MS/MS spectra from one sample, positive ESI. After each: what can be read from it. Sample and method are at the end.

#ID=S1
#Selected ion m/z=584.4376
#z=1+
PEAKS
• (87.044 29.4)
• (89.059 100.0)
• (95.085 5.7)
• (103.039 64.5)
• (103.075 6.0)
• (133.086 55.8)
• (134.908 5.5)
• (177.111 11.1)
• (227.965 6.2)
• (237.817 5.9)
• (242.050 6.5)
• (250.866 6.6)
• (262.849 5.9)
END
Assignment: C29H62NO10+; most likely C29H58O10 as [M+NH4]+. No structure assigned. It comes off at 14.2 min.
Ranked candidates for C29H58O10 [M+NH4]+: CCCCCCCCCCCCCOCCOCCOCCOCCOCCOCCOCCOCC(=O)O 0.24; none of these 0.76
Annotated peaks: m/z 242.050 C6H12NO9+; m/z 177.111 C8H17O4+; m/z 133.086 C6H13O3+; m/z 103.075 C5H11O2+; m/z 103.039 C4H7O3+; m/z 95.085 C7H11+; m/z 89.059 C4H9O2+; m/z 87.044 C4H7O2+

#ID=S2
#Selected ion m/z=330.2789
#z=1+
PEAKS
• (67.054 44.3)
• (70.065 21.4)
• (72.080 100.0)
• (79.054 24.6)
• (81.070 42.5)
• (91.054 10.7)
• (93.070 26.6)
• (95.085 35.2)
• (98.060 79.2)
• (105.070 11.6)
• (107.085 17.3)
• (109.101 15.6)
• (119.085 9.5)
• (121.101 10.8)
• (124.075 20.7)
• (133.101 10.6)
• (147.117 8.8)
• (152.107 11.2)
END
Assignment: The ion is C22H36NO+. Likely class: Pyrrolidines. It comes off at 14.4 min.
Annotated peaks: m/z 152.107 C9H14NO+ (C13H22 lost); m/z 147.117 C11H15+ (C11H21NO lost); m/z 133.101 C10H13+ (C12H23NO lost); m/z 124.075 C7H10NO+; m/z 121.101 C9H13+; m/z 119.085 C9H11+; m/z 109.101 C8H13+; m/z 107.085 C8H11+; m/z 105.070 C8H9+; m/z 98.060 C5H8NO+; m/z 95.085 C7H11+; m/z 93.070 C7H9+; m/z 91.054 C7H7+; m/z 81.070 C6H9+; m/z 79.054 C6H7+; m/z 72.080 C4H10N+; m/z 70.065 C4H8N+; m/z 67.054 C5H7+

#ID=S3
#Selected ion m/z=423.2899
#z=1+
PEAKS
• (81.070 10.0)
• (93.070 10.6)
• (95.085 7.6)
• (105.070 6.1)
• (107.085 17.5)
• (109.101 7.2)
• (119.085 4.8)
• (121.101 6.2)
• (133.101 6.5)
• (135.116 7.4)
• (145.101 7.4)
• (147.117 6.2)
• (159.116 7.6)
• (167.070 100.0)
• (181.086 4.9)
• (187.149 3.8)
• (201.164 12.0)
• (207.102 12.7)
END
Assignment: The ion is C28H39O3+. It comes off at 13.9 min.
Annotated peaks: m/z 207.102 C12H15O3+; m/z 201.164 C15H21+; m/z 181.086 C10H13O3+; m/z 167.070 C9H11O3+; m/z 159.116 C12H15+; m/z 147.117 C11H15+; m/z 145.101 C11H13+; m/z 135.116 C10H15+; m/z 133.101 C10H13+; m/z 121.101 C9H13+; m/z 119.085 C9H11+; m/z 109.101 C8H13+; m/z 107.085 C8H11+; m/z 105.070 C8H9+; m/z 95.085 C7H11+; m/z 93.070 C7H9+; m/z 81.070 C6H9+

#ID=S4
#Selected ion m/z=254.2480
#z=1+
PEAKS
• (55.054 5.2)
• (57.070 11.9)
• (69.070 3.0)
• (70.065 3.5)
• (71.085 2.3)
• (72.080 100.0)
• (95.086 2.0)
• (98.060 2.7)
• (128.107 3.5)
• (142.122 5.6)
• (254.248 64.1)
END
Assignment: The ion is C16H32NO+. Likely class: Pyrrolidines. It comes off at 13.6 min.
Annotated peaks: m/z 254.248 C16H32NO+ precursor; m/z 142.122 C8H16NO+ (C8H16 lost); m/z 72.080 C4H10N+ (C12H22O lost); m/z 57.070 C4H9+ (C12H23NO lost); m/z 55.054 C4H7+ (C12H25NO lost)

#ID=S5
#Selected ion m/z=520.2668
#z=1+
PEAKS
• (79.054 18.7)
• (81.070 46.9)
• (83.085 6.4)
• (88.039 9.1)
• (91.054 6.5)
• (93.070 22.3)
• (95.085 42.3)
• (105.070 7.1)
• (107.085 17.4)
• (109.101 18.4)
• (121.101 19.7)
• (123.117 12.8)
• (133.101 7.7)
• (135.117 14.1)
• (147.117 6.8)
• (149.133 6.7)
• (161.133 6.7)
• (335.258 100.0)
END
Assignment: The ion is C24H43NO9P+. Likely class: Glycerophospholipids. It comes off at 10.6 min.
Annotated peaks: m/z 335.258 C21H35O3+ (C3H8NO6P lost); m/z 161.133 C12H17+; m/z 149.133 C11H17+; m/z 147.117 C11H15+; m/z 135.117 C10H15+; m/z 133.101 C10H13+; m/z 123.117 C9H15+; m/z 121.101 C9H13+; m/z 109.101 C8H13+; m/z 107.085 C8H11+; m/z 105.070 C8H9+; m/z 95.085 C7H11+; m/z 93.070 C7H9+; m/z 91.054 C7H7+; m/z 88.039 C3H6NO2+; m/z 83.085 C6H11+; m/z 81.070 C6H9+; m/z 79.054 C6H7+

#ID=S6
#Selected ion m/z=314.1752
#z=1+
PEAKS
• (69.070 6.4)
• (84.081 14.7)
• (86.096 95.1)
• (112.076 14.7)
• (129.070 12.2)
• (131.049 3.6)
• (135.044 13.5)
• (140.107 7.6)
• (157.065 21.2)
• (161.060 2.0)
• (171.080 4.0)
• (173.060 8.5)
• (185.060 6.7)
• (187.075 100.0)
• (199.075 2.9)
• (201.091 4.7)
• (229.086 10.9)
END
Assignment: The ion is C19H24NO3+. It comes off at 10.5 min.
Annotated peaks: m/z 229.086 C14H13O3+ (C5H11N lost); m/z 201.091 C13H13O2+ (C6H11NO lost); m/z 187.075 C12H11O2+ (C7H13NO lost); m/z 185.060 C12H9O2+ (C7H15NO lost); m/z 173.060 C11H9O2+ (C8H15NO lost); m/z 171.080 C12H11O+ (C7H13NO2 lost); m/z 157.065 C11H9O+ (C8H15NO2 lost); m/z 140.107 C8H14NO+ (C11H10O2 lost); m/z 135.044 C8H7O2+ (C11H17NO lost); m/z 129.070 C10H9+ (C9H15NO3 lost); m/z 112.076 C6H10NO+; m/z 86.096 C5H12N+; m/z 84.081 C5H10N+; m/z 69.070 C5H9+

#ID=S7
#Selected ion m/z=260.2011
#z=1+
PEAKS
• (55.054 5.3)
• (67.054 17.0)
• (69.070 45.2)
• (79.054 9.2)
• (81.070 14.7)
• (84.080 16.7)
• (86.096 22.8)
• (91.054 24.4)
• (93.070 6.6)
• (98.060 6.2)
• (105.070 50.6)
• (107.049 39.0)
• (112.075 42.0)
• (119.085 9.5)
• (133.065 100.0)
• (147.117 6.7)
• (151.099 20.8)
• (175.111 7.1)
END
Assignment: The ion is C17H26NO+. Likely class: Piperidines. It comes off at 12.4 min.
Annotated peaks: m/z 175.111 C12H15O+ (C5H11N lost); m/z 151.099 C9H13NO+•; m/z 147.117 C11H15+ (C6H11NO lost); m/z 133.065 C9H9O+ (C8H17N lost); m/z 119.085 C9H11+ (C8H15NO lost); m/z 112.075 C6H10NO+ (C11H16 lost); m/z 107.049 C7H7O+ (C10H19N lost); m/z 105.070 C8H9+ (C9H17NO lost); m/z 98.060 C5H8NO+ (C12H18 lost); m/z 93.070 C7H9+ (C10H17NO lost); m/z 91.054 C7H7+ (C10H19NO lost); m/z 86.096 C5H12N+ (C12H14O lost); m/z 84.080 C5H10N+ (C12H16O lost); m/z 81.070 C6H9+ (C11H17NO lost); m/z 79.054 C6H7+ (C11H19NO lost); m/z 69.070 C5H9+ (C12H17NO lost); m/z 67.054 C5H7+ (C12H19NO lost); m/z 55.054 C4H7+

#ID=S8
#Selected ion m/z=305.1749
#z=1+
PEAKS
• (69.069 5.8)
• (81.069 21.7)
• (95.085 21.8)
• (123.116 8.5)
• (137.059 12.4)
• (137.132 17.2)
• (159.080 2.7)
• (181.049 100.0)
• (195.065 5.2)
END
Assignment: The ion is C18H25O4+. It comes off at 11.2 min.
Annotated peaks: m/z 195.065 C10H11O4+ (C8H14 lost); m/z 181.049 C9H9O4+ (C9H16 lost); m/z 137.132 C10H17+ (C8H8O4 lost); m/z 137.059 C8H9O2+ (C10H16O2 lost); m/z 123.116 C9H15+ (C9H10O4 lost); m/z 95.085 C7H11+; m/z 81.069 C6H9+; m/z 69.069 C5H9+

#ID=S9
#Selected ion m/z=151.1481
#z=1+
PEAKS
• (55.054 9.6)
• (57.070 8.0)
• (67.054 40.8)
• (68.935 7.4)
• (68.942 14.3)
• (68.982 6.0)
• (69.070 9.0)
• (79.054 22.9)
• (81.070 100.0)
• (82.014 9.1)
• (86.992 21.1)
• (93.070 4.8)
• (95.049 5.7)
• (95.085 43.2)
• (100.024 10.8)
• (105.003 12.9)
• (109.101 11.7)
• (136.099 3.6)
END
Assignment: The ion is C11H19+. It comes off at 11.1 min.
Annotated peaks: m/z 109.101 C8H13+ (C3H6 lost); m/z 95.085 C7H11+ (C4H8 lost); m/z 93.070 C7H9+ (C4H10 lost); m/z 81.070 C6H9+ (C5H10 lost); m/z 79.054 C6H7+ (C5H12 lost); m/z 69.070 C5H9+ (C6H10 lost); m/z 67.054 C5H7+ (C6H12 lost); m/z 57.070 C4H9+ (C7H10 lost); m/z 55.054 C4H7+ (C7H12 lost)

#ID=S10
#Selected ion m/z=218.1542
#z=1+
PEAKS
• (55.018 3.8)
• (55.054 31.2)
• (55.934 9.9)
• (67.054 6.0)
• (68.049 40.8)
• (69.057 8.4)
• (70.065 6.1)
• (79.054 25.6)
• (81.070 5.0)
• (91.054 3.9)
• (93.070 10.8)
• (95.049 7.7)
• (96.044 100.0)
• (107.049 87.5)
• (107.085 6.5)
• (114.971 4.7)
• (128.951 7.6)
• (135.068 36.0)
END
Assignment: The ion is C14H20NO+. It comes off at 10.5 min.
Annotated peaks: m/z 135.068 C8H9NO+•; m/z 107.085 C8H11+ (C6H9NO lost); m/z 107.049 C7H7O+ (C7H13N lost); m/z 96.044 C5H6NO+ (C9H14 lost); m/z 95.049 C6H7O+ (C8H13N lost); m/z 93.070 C7H9+ (C7H11NO lost); m/z 81.070 C6H9+ (C8H11NO lost); m/z 79.054 C6H7+ (C8H13NO lost); m/z 70.065 C4H8N+ (C10H12O lost); m/z 68.049 C4H6N+ (C10H14O lost); m/z 67.054 C5H7+ (C9H13NO lost); m/z 55.054 C4H7+ (C10H13NO lost)

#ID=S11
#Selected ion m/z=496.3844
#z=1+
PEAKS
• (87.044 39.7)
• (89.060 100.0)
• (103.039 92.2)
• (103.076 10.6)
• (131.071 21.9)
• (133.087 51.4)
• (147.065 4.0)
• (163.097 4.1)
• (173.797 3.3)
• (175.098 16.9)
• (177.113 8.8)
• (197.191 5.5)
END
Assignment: C25H54NO8+; most likely C25H50O8 as [M+NH4]+. No structure assigned. Likely class: Carboxylic acids and derivatives. It comes off at 14.2 min.
Ranked candidates for C25H50O8 [M+NH4]+: CCCCCCCCCCCCCOCCOCCOCCOCCOCCOCC(=O)O 0.07; CCCCCCCCCCCCCOC(=O)COCCOCCOCCOCCOCCO (in silico) 0.03; none of these 0.90
Annotated peaks: m/z 163.097 C7H15O4+; m/z 147.065 C6H11O4+; m/z 103.076 C5H11O2+; m/z 103.039 C4H7O3+; m/z 89.060 C4H9O2+; m/z 87.044 C4H7O2+

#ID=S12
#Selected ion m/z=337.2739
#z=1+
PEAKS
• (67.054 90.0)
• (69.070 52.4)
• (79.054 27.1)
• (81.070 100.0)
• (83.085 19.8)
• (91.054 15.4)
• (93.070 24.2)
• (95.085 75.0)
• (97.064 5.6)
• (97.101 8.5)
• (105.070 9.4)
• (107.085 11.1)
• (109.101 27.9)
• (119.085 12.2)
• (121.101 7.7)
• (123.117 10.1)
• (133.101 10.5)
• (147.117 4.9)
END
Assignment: The ion is C21H37O3+. It comes off at 11.6 min.
Annotated peaks: m/z 147.117 C11H15+ (C10H22O3 lost); m/z 133.101 C10H13+; m/z 123.117 C9H15+; m/z 121.101 C9H13+; m/z 119.085 C9H11+; m/z 109.101 C8H13+; m/z 107.085 C8H11+; m/z 105.070 C8H9+; m/z 97.101 C7H13+; m/z 97.064 C6H9O+; m/z 95.085 C7H11+; m/z 93.070 C7H9+; m/z 91.054 C7H7+; m/z 83.085 C6H11+; m/z 81.070 C6H9+; m/z 79.054 C6H7+; m/z 69.070 C5H9+; m/z 67.054 C5H7+

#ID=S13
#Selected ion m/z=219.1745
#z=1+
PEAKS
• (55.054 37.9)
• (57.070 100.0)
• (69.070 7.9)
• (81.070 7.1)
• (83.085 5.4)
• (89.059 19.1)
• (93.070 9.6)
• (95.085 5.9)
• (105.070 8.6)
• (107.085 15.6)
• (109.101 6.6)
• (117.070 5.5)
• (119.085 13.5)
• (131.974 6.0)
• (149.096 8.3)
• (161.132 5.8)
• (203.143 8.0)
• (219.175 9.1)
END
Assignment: The ion is C15H23O+. It comes off at 10.9 min.
Ranked candidates for C15H24O2 [M+H-H2O]+: 2,6-di-tert-butyl-4-methoxyphenol, COc1cc(C(C)(C)C)c(O)c(C(C)(C)C)c1 0.34; 3,5-Di-tert-butyl-4-hydroxybenzyl alcohol, CC(C)(C)c1cc(CO)cc(C(C)(C)C)c1O 0.12; BHT-OH, CC1(O)C=C(C(C)(C)C)C(=O)C(C(C)(C)C)=C1 0.11; 2,4-ditert-butyl-6-(hydroxymethyl)phenol, CC(C)(C)c1cc(CO)c(O)c(C(C)(C)C)c1 0.04; none of these 0.39
Annotated peaks: m/z 219.175 C15H23O+ precursor; m/z 203.143 C14H19O+ (CH4 lost); m/z 161.132 C12H17+ (C3H6O lost); m/z 149.096 C10H13O+ (C5H10 lost); m/z 119.085 C9H11+ (C6H12O lost); m/z 117.070 C9H9+ (C6H14O lost); m/z 109.101 C8H13+ (C7H10O lost); m/z 107.085 C8H11+ (C7H12O lost); m/z 105.070 C8H9+ (C7H14O lost); m/z 95.085 C7H11+ (C8H12O lost); m/z 93.070 C7H9+ (C8H14O lost); m/z 83.085 C6H11+ (C9H12O lost); m/z 81.070 C6H9+ (C9H14O lost); m/z 69.070 C5H9+ (C10H14O lost); m/z 57.070 C4H9+ (C11H14O lost); m/z 55.054 C4H7+ (C11H16O lost)

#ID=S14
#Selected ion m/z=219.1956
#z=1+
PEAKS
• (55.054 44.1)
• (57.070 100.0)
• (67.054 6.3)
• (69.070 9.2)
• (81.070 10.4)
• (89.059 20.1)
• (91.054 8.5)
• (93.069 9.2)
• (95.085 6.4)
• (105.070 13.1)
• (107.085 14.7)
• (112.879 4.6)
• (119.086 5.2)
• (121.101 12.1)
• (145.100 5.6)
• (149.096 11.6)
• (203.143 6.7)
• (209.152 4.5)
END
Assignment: C12H27O3+; most likely C12H26O3 as [M+H]+. No structure assigned. Likely class: Organooxygen compounds. It comes off at 10.9 min.
Ranked candidates for C12H26O3 [M+H]+: 1-[2-(2-butoxyethoxy)ethoxy]butane, CCCCOCCOCCOCCCC 0.15; 2-(2-octoxyethoxy)ethanol, CCCCCCCCOCCOCCO 0.03; none of these 0.82
Annotated peaks: m/z 121.101 C9H13+ (C3H14O3 lost); m/z 107.085 C8H11+ (C4H16O3 lost); m/z 95.085 C7H11+ (C5H16O3 lost); m/z 93.069 C7H9+ (C5H18O3 lost); m/z 81.070 C6H9+ (C6H18O3 lost); m/z 69.070 C5H9+ (C7H18O3 lost); m/z 67.054 C5H7+ (C7H20O3 lost); m/z 57.070 C4H9+ (C8H18O3 lost); m/z 55.054 C4H7+ (C8H20O3 lost)

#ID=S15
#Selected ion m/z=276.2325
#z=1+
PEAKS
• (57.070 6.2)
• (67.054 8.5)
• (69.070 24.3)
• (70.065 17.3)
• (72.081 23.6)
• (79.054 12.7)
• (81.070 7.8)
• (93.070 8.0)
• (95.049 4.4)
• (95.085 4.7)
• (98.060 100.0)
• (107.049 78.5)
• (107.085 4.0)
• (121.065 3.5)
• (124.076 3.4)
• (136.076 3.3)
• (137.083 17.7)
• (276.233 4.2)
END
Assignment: The ion is C18H30NO+. Likely class: Pyrrolidines. It comes off at 13.6 min.
Annotated peaks: m/z 276.233 C18H30NO+ precursor; m/z 137.083 C8H11NO+•; m/z 107.085 C8H11+ (C10H19NO lost); m/z 107.049 C7H7O+ (C11H23N lost); m/z 98.060 C5H8NO+ (C13H22 lost); m/z 95.085 C7H11+ (C11H19NO lost); m/z 95.049 C6H7O+ (C12H23N lost); m/z 93.070 C7H9+ (C11H21NO lost); m/z 81.070 C6H9+ (C12H21NO lost); m/z 79.054 C6H7+ (C12H23NO lost); m/z 72.081 C4H10N+; m/z 70.065 C4H8N+; m/z 69.070 C5H9+; m/z 67.054 C5H7+; m/z 57.070 C4H9+

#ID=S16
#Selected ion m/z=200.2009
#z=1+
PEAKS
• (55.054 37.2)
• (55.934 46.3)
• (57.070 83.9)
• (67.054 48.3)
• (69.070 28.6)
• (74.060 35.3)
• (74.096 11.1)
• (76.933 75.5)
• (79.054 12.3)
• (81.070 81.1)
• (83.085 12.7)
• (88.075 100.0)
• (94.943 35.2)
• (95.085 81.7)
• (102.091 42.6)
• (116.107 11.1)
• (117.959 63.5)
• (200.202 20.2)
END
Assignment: C12H26NO+; most likely C12H25NO as [M+H]+. No structure assigned. It comes off at 14.3 min.
Ranked candidates for C12H25NO [M+H]+: Dodecanamide, CCCCCCCCCCCC(N)=O 0.21; none of these 0.79
Annotated peaks: m/z 200.202 C12H26NO+ precursor; m/z 116.107 C6H14NO+ (C6H12 lost); m/z 102.091 C5H12NO+ (C7H14 lost); m/z 95.085 C7H11+ (C5H15NO lost); m/z 88.075 C4H10NO+ (C8H16 lost); m/z 83.085 C6H11+ (C6H15NO lost); m/z 81.070 C6H9+ (C6H17NO lost); m/z 79.054 C6H7+ (C6H19NO lost); m/z 74.096 C4H12N+ (C8H14O lost); m/z 74.060 C3H8NO+ (C9H18 lost); m/z 69.070 C5H9+ (C7H17NO lost); m/z 67.054 C5H7+ (C7H19NO lost); m/z 57.070 C4H9+ (C8H17NO lost); m/z 55.054 C4H7+ (C8H19NO lost)

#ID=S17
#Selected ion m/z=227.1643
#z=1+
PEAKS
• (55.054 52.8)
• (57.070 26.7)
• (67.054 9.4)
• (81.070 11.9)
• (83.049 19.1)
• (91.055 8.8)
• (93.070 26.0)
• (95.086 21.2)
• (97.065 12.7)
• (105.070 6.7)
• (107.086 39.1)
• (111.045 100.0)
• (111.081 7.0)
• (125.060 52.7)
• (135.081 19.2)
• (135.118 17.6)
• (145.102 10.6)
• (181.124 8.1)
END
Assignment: C13H23O3+; most likely C13H22O3 as [M+H]+. No structure assigned. It comes off at 11.4 min.
Annotated peaks: m/z 125.060 C7H9O2+ (C6H14O lost); m/z 111.081 C7H11O+ (C6H12O2 lost); m/z 111.045 C6H7O2+ (C7H16O lost); m/z 107.086 C8H11+ (C5H12O3 lost); m/z 105.070 C8H9+ (C5H14O3 lost); m/z 97.065 C6H9O+ (C7H14O2 lost); m/z 95.086 C7H11+ (C6H12O3 lost); m/z 93.070 C7H9+ (C6H14O3 lost); m/z 91.055 C7H7+ (C6H16O3 lost); m/z 83.049 C5H7O+ (C8H16O2 lost); m/z 81.070 C6H9+ (C7H14O3 lost); m/z 67.054 C5H7+ (C8H16O3 lost); m/z 57.070 C4H9+ (C9H14O3 lost); m/z 55.054 C4H7+ (C9H16O3 lost)

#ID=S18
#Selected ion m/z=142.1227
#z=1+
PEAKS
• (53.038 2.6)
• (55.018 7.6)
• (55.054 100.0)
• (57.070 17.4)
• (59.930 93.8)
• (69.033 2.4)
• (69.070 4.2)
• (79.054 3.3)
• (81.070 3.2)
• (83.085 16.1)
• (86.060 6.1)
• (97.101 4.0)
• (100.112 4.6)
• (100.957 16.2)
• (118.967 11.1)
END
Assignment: The ion is C8H16NO+. It comes off at 13.2 min.
Annotated peaks: m/z 100.112 C6H14N+ (C2H2O lost); m/z 97.101 C7H13+ (CH3NO lost); m/z 86.060 C4H8NO+ (C4H8 lost); m/z 83.085 C6H11+ (C2H5NO lost); m/z 69.070 C5H9+ (C3H7NO lost); m/z 57.070 C4H9+ (C4H7NO lost); m/z 55.054 C4H7+ (C4H9NO lost); m/z 55.018 C3H3O+ (C5H13N lost)

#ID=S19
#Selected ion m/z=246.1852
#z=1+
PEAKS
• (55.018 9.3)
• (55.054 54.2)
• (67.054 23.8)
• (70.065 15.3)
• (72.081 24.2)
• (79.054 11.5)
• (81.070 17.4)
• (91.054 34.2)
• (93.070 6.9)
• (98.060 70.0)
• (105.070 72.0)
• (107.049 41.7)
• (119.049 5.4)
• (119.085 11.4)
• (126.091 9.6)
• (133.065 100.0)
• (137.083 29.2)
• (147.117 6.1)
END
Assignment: The ion is C16H24NO+. Likely class: Pyrrolidines. It comes off at 11.4 min.
Annotated peaks: m/z 147.117 C11H15+ (C5H9NO lost); m/z 137.083 C8H11NO+•; m/z 133.065 C9H9O+ (C7H15N lost); m/z 126.091 C7H12NO+ (C9H12 lost); m/z 119.085 C9H11+ (C7H13NO lost); m/z 119.049 C8H7O+ (C8H17N lost); m/z 107.049 C7H7O+ (C9H17N lost); m/z 105.070 C8H9+ (C8H15NO lost); m/z 98.060 C5H8NO+ (C11H16 lost); m/z 93.070 C7H9+ (C9H15NO lost); m/z 91.054 C7H7+ (C9H17NO lost); m/z 81.070 C6H9+ (C10H15NO lost); m/z 79.054 C6H7+ (C10H17NO lost); m/z 72.081 C4H10N+ (C12H14O lost); m/z 70.065 C4H8N+ (C12H16O lost); m/z 67.054 C5H7+ (C11H17NO lost); m/z 55.054 C4H7+ (C12H17NO lost); m/z 55.018 C3H3O+ (C13H21N lost)

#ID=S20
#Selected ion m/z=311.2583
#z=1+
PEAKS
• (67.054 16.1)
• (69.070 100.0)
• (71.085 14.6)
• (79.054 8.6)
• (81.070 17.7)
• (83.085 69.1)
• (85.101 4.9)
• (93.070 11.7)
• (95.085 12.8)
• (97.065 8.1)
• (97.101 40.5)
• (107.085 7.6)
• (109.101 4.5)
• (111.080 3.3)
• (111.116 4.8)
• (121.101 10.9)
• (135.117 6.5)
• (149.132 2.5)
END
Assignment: The ion is C19H35O3+. Likely class: Glycerolipids. It comes off at 13.1 min.
Annotated peaks: m/z 135.117 C10H15+ (C9H20O3 lost); m/z 121.101 C9H13+ (C10H22O3 lost); m/z 111.116 C8H15+; m/z 109.101 C8H13+; m/z 107.085 C8H11+; m/z 97.101 C7H13+; m/z 97.065 C6H9O+; m/z 95.085 C7H11+; m/z 93.070 C7H9+; m/z 85.101 C6H13+; m/z 83.085 C6H11+; m/z 81.070 C6H9+; m/z 79.054 C6H7+; m/z 71.085 C5H11+; m/z 69.070 C5H9+; m/z 67.054 C5H7+

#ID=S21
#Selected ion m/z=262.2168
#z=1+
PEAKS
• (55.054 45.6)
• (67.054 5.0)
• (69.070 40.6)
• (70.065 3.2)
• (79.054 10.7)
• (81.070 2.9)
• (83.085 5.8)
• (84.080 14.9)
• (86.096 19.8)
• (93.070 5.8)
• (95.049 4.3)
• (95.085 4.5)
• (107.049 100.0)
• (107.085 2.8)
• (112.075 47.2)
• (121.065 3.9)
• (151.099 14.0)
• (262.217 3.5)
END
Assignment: The ion is C17H28NO+. It comes off at 12.9 min.
Annotated peaks: m/z 262.217 C17H28NO+ precursor; m/z 151.099 C9H13NO+•; m/z 112.075 C6H10NO+ (C11H18 lost); m/z 107.049 C7H7O+ (C10H21N lost); m/z 95.085 C7H11+ (C10H17NO lost); m/z 95.049 C6H7O+ (C11H21N lost); m/z 93.070 C7H9+ (C10H19NO lost); m/z 86.096 C5H12N+ (C12H16O lost); m/z 84.080 C5H10N+ (C12H18O lost); m/z 83.085 C6H11+ (C11H17NO lost); m/z 79.054 C6H7+ (C11H21NO lost); m/z 69.070 C5H9+ (C12H19NO lost); m/z 67.054 C5H7+ (C12H21NO lost); m/z 55.054 C4H7+

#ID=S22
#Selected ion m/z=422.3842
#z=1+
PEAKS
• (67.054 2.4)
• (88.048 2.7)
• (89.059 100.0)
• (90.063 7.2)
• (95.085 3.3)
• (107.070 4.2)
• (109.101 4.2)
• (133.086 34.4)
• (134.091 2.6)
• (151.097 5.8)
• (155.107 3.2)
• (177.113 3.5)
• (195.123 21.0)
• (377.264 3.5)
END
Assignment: C23H52NO5+; most likely C23H48O5 as [M+NH4]+. No structure assigned. Likely class: Organooxygen compounds. It comes off at 14.4 min.
Ranked candidates for C23H48O5 [M+NH4]+: 2-[2-[2-(2-pentadecoxyethoxy)ethoxy]ethoxy]ethanol, CCCCCCCCCCCCCCCOCCOCCOCCOCCO 0.52; none of these 0.48
Annotated peaks: m/z 195.123 C8H19O5+; m/z 151.097 C6H15O4+; m/z 109.101 C8H13+; m/z 107.070 C4H11O3+

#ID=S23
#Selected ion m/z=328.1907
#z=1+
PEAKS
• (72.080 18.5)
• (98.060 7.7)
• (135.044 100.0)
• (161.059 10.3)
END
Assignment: The ion is C20H26NO3+. It comes off at 10.8 min.
Annotated peaks: m/z 161.059 C10H9O2+ (C10H17NO lost); m/z 135.044 C8H7O2+ (C12H19NO lost); m/z 98.060 C5H8NO+; m/z 72.080 C4H10N+

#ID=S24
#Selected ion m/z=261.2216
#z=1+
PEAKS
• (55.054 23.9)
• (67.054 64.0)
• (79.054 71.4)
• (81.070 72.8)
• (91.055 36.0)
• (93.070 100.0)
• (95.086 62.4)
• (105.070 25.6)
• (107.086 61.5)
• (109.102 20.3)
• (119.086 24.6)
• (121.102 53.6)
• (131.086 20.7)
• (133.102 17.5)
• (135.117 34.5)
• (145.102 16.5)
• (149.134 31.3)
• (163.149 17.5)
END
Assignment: The ion is C18H29O+. It comes off at 11.6 min.
Annotated peaks: m/z 135.117 C10H15+ (C8H14O lost); m/z 133.102 C10H13+ (C8H16O lost); m/z 121.102 C9H13+ (C9H16O lost); m/z 119.086 C9H11+ (C9H18O lost); m/z 109.102 C8H13+ (C10H16O lost); m/z 107.086 C8H11+ (C10H18O lost); m/z 105.070 C8H9+ (C10H20O lost); m/z 95.086 C7H11+ (C11H18O lost); m/z 93.070 C7H9+ (C11H20O lost); m/z 91.055 C7H7+ (C11H22O lost); m/z 81.070 C6H9+ (C12H20O lost); m/z 79.054 C6H7+ (C12H22O lost); m/z 67.054 C5H7+ (C13H22O lost); m/z 55.054 C4H7+

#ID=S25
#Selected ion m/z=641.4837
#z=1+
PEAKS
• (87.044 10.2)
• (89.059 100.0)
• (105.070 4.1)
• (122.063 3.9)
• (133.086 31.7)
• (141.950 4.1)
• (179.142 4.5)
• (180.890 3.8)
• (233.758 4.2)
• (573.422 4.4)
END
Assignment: C33H69O11+; most likely C33H68O11 as [M+H]+. No structure assigned. It comes off at 14.2 min.
Ranked candidates for C33H68O11 [M+H]+: C13-Alcohol-10-ethoxylate, CCCCCCCCCCCCCOCCOCCOCCOCCOCCOCCOCCOCCOCCOCCO 0.30; CCCCCCCCCCCC(C)OCCOCCOCCOCCOCCOCCOCCOCCOCCOCCO 0.06; none of these 0.64
Annotated peaks: m/z 179.142 C12H19O+; m/z 133.086 C6H13O3+; m/z 105.070 C8H9+; m/z 89.059 C4H9O2+; m/z 87.044 C4H7O2+

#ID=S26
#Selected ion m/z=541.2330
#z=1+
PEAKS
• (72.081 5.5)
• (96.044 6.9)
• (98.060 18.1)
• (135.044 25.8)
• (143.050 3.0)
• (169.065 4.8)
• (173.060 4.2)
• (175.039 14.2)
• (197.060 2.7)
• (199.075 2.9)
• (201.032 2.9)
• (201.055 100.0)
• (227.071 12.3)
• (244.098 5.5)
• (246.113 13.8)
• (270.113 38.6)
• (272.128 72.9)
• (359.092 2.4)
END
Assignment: The ion is C32H33N2O6+. Likely class: Benzodioxoles. It comes off at 10.3 min.
Annotated peaks: m/z 272.128 C16H18NO3+; m/z 270.113 C16H16NO3+; m/z 246.113 C14H16NO3+; m/z 227.071 C14H11O3+; m/z 201.055 C12H9O3+; m/z 175.039 C10H7O3+; m/z 173.060 C11H9O2+; m/z 169.065 C12H9O+; m/z 135.044 C8H7O2+; m/z 98.060 C5H8NO+; m/z 96.044 C5H6NO+; m/z 72.081 C4H10N+

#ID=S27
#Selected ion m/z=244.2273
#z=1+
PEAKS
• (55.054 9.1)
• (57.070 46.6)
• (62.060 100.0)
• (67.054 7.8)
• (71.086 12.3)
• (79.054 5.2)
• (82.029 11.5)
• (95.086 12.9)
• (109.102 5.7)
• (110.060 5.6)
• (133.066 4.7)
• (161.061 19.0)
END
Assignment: N-acylethanolamine; NAE 12:0; C14H29NO2; [M+H]+. It comes off at 10.8 min.
Annotated peaks: m/z 109.102 C8H13+ (C6H17NO2 lost); m/z 95.086 C7H11+ (C7H19NO2 lost); m/z 79.054 C6H7+ (C8H23NO2 lost); m/z 71.086 C5H11+ (C9H19NO2 lost); m/z 67.054 C5H7+ (C9H23NO2 lost); m/z 62.060 C2H8NO+ (C12H22O lost); m/z 57.070 C4H9+ (C10H21NO2 lost); m/z 55.054 C4H7+ (C10H23NO2 lost)

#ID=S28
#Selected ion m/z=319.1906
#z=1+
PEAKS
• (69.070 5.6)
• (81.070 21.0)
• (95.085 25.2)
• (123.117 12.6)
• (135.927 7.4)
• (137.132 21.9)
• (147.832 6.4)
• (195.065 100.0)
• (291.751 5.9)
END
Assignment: The ion is C19H27O4+. It comes off at 13.2 min.
Annotated peaks: m/z 195.065 C10H11O4+ (C9H16 lost); m/z 137.132 C10H17+ (C9H10O4 lost); m/z 123.117 C9H15+ (C10H12O4 lost); m/z 95.085 C7H11+; m/z 81.070 C6H9+; m/z 69.070 C5H9+

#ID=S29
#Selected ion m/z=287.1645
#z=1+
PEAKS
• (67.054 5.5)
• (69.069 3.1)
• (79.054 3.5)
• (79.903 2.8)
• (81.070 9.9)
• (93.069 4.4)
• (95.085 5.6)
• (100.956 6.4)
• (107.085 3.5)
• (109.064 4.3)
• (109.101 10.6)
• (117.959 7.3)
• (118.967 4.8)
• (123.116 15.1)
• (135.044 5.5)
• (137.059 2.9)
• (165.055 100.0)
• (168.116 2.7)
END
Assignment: The ion is C18H23O3+. It comes off at 10.7 min.
Annotated peaks: m/z 165.055 C9H9O3+ (C9H14 lost); m/z 135.044 C8H7O2+ (C10H16O lost); m/z 123.116 C9H15+ (C9H8O3 lost); m/z 109.101 C8H13+ (C10H10O3 lost); m/z 109.064 C7H9O+ (C11H14O2 lost); m/z 95.085 C7H11+ (C11H12O3 lost); m/z 93.069 C7H9+ (C11H14O3 lost); m/z 81.070 C6H9+; m/z 67.054 C5H7+

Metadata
Organism or sample type: Piper
Mass spectrometer: Orbitrap ID-X
Preparation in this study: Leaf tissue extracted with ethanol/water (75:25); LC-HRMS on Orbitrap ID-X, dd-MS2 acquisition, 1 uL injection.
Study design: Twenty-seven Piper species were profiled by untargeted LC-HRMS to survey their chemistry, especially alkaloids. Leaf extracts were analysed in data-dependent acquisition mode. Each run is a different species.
Sample: method: LC-HRMS Orbitrap ID-X, dd-MS2, 1 uL injection; material: leaf; extract: ethanol/water 75:25
Project: Piper Plants LC-HRMS Screening
Repository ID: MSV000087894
